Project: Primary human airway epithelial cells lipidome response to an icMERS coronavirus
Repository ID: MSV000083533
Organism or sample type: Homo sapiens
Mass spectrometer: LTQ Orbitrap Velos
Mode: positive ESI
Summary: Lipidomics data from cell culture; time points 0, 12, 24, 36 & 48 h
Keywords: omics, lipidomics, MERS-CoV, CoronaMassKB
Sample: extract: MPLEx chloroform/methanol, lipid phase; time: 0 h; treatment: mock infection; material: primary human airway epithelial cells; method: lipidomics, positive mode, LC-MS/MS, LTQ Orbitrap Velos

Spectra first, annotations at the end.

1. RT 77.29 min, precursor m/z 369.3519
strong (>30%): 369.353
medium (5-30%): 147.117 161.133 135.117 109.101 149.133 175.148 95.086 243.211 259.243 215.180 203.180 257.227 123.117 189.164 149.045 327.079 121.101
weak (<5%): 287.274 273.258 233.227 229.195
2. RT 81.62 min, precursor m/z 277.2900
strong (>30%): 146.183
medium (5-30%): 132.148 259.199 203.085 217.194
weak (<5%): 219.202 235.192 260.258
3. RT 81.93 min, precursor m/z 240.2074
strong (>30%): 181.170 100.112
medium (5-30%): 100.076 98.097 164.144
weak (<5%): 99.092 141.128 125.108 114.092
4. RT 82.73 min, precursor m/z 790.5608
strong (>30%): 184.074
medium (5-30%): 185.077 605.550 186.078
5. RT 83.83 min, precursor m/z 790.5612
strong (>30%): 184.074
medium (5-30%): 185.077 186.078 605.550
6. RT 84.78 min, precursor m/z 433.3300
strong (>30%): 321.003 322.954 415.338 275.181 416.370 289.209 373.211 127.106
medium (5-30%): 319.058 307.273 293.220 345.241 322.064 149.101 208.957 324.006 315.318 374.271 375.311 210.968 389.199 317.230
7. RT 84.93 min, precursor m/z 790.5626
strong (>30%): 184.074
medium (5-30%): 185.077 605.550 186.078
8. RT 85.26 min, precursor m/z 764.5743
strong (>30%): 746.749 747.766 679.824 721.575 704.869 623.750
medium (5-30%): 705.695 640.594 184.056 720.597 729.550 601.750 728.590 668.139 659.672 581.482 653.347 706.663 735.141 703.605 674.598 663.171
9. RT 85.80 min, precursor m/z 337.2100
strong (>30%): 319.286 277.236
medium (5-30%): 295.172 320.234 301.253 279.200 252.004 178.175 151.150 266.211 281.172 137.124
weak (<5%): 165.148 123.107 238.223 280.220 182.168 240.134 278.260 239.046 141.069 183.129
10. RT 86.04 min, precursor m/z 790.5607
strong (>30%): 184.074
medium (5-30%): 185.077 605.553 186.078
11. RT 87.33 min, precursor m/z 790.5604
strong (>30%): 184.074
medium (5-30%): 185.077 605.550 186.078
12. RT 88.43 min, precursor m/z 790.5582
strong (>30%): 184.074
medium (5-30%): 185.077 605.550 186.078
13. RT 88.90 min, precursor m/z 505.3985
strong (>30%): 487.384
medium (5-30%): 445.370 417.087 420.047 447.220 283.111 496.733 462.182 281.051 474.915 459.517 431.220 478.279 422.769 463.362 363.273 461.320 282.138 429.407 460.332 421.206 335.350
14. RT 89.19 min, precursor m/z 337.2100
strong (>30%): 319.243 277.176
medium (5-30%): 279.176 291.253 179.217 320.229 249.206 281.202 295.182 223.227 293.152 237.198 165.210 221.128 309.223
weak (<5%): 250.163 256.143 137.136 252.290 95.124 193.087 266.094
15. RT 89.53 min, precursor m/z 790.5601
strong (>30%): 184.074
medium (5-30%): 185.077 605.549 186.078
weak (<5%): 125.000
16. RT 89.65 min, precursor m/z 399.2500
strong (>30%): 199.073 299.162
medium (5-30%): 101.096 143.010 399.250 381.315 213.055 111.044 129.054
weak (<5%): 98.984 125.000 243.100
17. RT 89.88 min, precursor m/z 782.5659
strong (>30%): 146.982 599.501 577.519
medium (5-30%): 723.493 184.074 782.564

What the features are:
1 (369.3519): Ion formula C27H45+; adduct and structure open. (p = 1.00).
Assigned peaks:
m/z 369.353 C27H45+ precursor
m/z 287.274 C21H35+ (C6H10 lost)
m/z 273.258 C20H33+ (C7H12 lost)
m/z 259.243 C19H31+
m/z 257.227 C19H29+
m/z 243.211 C18H27+
m/z 233.227 C17H29+
m/z 229.195 C17H25+
m/z 215.180 C16H23+
m/z 203.180 C15H23+
m/z 189.164 C14H21+
m/z 175.148 C13H19+
m/z 161.133 C12H17+
m/z 149.133 C11H17+
m/z 147.117 C11H15+
m/z 135.117 C10H15+
m/z 123.117 C9H15+
m/z 121.101 C9H13+
m/z 109.101 C8H13+
m/z 95.086 C7H11+
2 (277.2900): Unknown.
3 (240.2074): Formula only (level 4): C13H25N3O, [M+H]+.
Assigned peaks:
m/z 181.170 C11H21N2+ (C2H5NO lost)
m/z 164.144 C11H18N+ (C2H8N2O lost)
m/z 141.128 C9H17O+ (C4H9N3 lost)
m/z 100.112 C6H14N+
m/z 100.076 C5H10NO+
m/z 99.092 C5H11N2+
m/z 98.097 C6H12N+
4 (790.5608): Ion C42H81NO10P+, likely [M+H]+ of C42H80NO10P; structure open. Likely class: Glycerophospholipids.
Assigned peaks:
m/z 605.550 C39H73O4+
m/z 184.074 C5H15NO4P+
5 (790.5612): Ion C42H81NO10P+, likely [M+H]+ of C42H80NO10P; structure open. Likely class: Glycerophospholipids.
Assigned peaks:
m/z 605.550 C39H73O4+
m/z 184.074 C5H15NO4P+
6 (433.3300): No confident match or formula.
7 (790.5626): Ion C42H81NO10P+, likely [M+H]+ of C42H80NO10P; structure open. Likely class: Glycerophospholipids.
Assigned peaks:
m/z 605.550 C39H73O4+
m/z 184.074 C5H15NO4P+
8 (764.5743): Unassigned.
9 (337.2100): Not annotated.
10 (790.5607): Ion C42H81NO10P+, likely [M+H]+ of C42H80NO10P; structure open. Likely class: Glycerophospholipids.
Assigned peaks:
m/z 605.553 C39H73O4+
m/z 184.074 C5H15NO4P+
11 (790.5604): Ion C42H81NO10P+, likely [M+H]+ of C42H80NO10P; structure open. Likely class: Glycerophospholipids.
Assigned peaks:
m/z 605.550 C39H73O4+
m/z 184.074 C5H15NO4P+
12 (790.5582): Ion C42H81NO10P+, likely [M+H]+ of C42H80NO10P; structure open. Likely class: Glycerophospholipids. (p = 0.92).
Assigned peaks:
m/z 605.550 C39H73O4+
m/z 184.074 C5H15NO4P+
13 (505.3985): Not annotated.
14 (337.2100): Unassigned.
15 (790.5601): Ion C42H81NO10P+, likely [M+H]+ of C42H80NO10P; structure open. (p = 0.92).
Assigned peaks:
m/z 605.549 C39H73O4+
m/z 184.074 C5H15NO4P+
16 (399.2500): Formula C18H39O7P, ion [M+H]+. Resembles Tri(butoxyethyl)phosphate (CCCCOCCOP(=O)(OCCOCCCC)OCCOCCCC) but not peak for peak; possibly an isomer. Belongs to Organic acids and derivatives > Organic phosphoric acids and derivatives.
Assigned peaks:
m/z 399.250 C18H40O7P+ precursor
m/z 299.162 C12H28O6P+
m/z 243.100 C8H20O6P+
m/z 199.073 C6H16O5P+
m/z 143.010 C2H8O5P+
m/z 125.000 C2H6O4P+
m/z 101.096 C6H13O+
m/z 98.984 H4O4P+
17 (782.5659): Lipid PC 34:1 (C42H82NO8P, [M+Na]+); chains and positions are not fixed. (p = 0.97).
Assigned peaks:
m/z 782.564 C42H82NNaO8P+ precursor
m/z 723.493 C39H73NaO8P+ (C3H9N lost)
m/z 146.982 C2H5NaO4P+
